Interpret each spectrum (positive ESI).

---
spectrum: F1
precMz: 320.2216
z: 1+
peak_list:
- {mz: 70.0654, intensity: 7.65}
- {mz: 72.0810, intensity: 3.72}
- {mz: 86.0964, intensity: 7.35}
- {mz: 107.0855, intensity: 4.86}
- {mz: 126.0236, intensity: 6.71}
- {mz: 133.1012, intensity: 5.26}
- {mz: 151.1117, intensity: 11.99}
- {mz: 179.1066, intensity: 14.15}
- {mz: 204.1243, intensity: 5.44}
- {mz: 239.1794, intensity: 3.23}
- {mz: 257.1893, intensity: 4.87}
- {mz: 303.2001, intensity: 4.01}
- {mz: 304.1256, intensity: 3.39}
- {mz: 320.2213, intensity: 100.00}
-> Ion formula C19H30NO3+; adduct and structure open. Confidence 0.98. It comes off at 155 s.
Assigned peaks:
  70.0654 C4H8N+
  72.0810 C4H10N+
  86.0964 C5H12N+
  107.0855 C8H11+
  133.1012 C10H13+
  151.1117 C10H15O+
  179.1066 C11H15O2+
  239.1794 C18H23+ (CH7NO3 lost)
  257.1893 C18H25O+ (CH5NO2 lost)
  320.2213 C19H30NO3+ (precursor)

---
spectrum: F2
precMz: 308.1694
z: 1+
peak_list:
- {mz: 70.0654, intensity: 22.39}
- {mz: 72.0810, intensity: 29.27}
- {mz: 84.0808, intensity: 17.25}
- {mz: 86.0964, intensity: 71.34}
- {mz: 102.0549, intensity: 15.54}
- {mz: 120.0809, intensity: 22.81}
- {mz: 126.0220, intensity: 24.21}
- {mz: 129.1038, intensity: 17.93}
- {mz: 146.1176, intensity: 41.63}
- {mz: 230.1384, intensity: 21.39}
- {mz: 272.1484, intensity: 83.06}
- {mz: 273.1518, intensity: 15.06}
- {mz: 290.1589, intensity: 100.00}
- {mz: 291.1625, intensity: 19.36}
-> Best ion formula, uncertain: C13H26NO7+. Confidence 0.52. It comes off at 60 s.
Assigned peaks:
  70.0654 C4H8N+
  72.0810 C4H10N+
  84.0808 C5H10N+
  86.0964 C5H12N+
  102.0549 C4H8NO2+
  120.0809 C8H10N+
  146.1176 C7H16NO2+
  230.1384 C11H20NO4+ (C2H6O3 lost)
  272.1484 C13H22NO5+ (2 H2O lost)
  290.1589 C13H24NO6+ (H2O lost)

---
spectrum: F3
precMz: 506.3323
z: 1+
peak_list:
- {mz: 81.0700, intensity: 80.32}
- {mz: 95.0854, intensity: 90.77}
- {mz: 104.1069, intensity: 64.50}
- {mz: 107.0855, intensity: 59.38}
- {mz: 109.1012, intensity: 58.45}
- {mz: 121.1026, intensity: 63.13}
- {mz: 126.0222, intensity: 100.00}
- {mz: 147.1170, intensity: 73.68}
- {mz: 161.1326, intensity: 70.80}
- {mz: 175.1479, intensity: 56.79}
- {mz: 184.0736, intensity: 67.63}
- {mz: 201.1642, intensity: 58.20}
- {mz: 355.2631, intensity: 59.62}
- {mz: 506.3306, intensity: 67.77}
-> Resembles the [M+H-2H2O]+ spectrum of Taurochenodeoxycholic acid (CC(CCC(=O)NCCS(=O)(=O)O)C1CCC2C3C(O)CC4CC(O)CCC4(C)C3CCC12C, m/z 464.2829); the precursor differs by +C3H6. That gives C29H48NO4S+. The link is tentative. It comes off at 254 s.
Assigned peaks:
  81.0700 C6H9+
  95.0854 C7H11+
  107.0855 C8H11+
  109.1012 C8H13+
  126.0222 C2H8NO3S+
  147.1170 C11H15+
  161.1326 C12H17+
  175.1479 C13H19+
  201.1642 C15H21+
  506.3306 C29H48NO4S+ (precursor)

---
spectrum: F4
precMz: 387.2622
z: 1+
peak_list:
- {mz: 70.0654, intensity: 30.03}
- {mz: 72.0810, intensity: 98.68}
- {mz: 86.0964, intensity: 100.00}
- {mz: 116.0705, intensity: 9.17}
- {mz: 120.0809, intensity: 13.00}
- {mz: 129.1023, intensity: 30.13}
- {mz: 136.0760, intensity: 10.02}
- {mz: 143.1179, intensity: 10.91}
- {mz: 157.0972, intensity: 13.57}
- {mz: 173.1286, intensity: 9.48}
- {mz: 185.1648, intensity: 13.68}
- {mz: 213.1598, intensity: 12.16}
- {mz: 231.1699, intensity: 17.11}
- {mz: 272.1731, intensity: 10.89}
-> Likely formula C18H34N4O5 ([M+H]+, ion C18H35N4O5+). Confidence 0.96. It comes off at 144 s.
Assigned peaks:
  70.0654 C4H8N+
  72.0810 C4H10N+
  86.0964 C5H12N+
  116.0705 C5H10NO2+
  120.0809 C8H10N+
  129.1023 C6H13N2O+
  136.0760 C8H10NO+
  143.1179 C7H15N2O+
  157.0972 C7H13N2O2+
  173.1286 C8H17N2O2+
  185.1648 C10H21N2O+
  213.1598 C11H21N2O2+
  231.1699 C11H23N2O3+
Chance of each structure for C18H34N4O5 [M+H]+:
  CCC(C)C(NC(=O)C(NC(=O)C(NC(=O)CN)C(C)C)C(C)C)C(=O)O (in silico) (0.08)
  CC(C)CC(NC(=O)C(NC(=O)C(NC(=O)CN)C(C)C)C(C)C)C(=O)O (in silico) (0.03)
  none of these (0.89)

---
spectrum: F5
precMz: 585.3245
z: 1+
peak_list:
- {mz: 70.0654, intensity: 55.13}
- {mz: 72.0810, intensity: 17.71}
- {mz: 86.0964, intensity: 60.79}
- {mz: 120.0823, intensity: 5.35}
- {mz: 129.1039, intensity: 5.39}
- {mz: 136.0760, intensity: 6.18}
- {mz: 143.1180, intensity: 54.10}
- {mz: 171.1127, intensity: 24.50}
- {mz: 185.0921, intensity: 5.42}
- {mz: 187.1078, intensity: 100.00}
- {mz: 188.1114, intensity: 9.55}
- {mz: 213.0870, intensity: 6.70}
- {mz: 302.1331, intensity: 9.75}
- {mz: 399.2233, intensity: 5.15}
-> Likely formula C26H44N6O9 ([M+H]+, ion C26H45N6O9+). Confidence 0.95. It comes off at 148 s.
Assigned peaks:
  70.0654 C4H8N+
  72.0810 C4H10N+
  86.0964 C5H12N+
  136.0760 C8H10NO+
  143.1180 C7H15N2O+
  171.1127 C8H15N2O2+
  185.0921 C8H13N2O3+
  187.1078 C8H15N2O3+
  399.2233 C18H31N4O6+

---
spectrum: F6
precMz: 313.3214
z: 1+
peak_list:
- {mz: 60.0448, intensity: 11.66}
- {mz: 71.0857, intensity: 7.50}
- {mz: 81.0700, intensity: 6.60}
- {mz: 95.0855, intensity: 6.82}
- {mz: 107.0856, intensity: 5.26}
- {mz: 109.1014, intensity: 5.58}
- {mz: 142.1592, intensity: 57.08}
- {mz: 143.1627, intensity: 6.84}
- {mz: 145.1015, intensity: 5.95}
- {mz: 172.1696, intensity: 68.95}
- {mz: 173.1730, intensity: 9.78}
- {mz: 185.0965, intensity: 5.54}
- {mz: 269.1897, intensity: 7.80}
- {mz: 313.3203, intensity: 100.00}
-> Likely formula C19H40N2O ([M+H]+, ion C19H41N2O+). Class: Carboxylic acids and derivatives. Confidence 0.93. It comes off at 288 s.
Assigned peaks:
  60.0448 C2H6NO+
  71.0857 C5H11+
  81.0700 C6H9+
  95.0855 C7H11+
  107.0856 C8H11+
  109.1014 C8H13+
  142.1592 C9H20N+
  172.1696 C10H22NO+
  313.3203 C19H41N2O+ (precursor)

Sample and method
Organism or sample type: Mus musculus
MS platform: Q-Exactive
Preparation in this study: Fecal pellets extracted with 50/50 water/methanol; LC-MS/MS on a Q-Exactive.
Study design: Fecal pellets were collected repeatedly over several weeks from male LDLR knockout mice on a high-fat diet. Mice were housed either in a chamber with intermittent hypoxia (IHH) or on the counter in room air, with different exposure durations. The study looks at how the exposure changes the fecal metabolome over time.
Extract: 50/50 water/methanol
Medium: high-fat diet
Dose: 8 weeks
Latitude and longitude as deposited: 32.84 N, 117.26 W
Time: collection 5
Genotype: LDLR knockout
Setting: In chamber
Treatment: intermittent hypoxia (IHH)
Cage: 1
Material: feces
Data set: Mouse Fecal Metabolites
MassIVE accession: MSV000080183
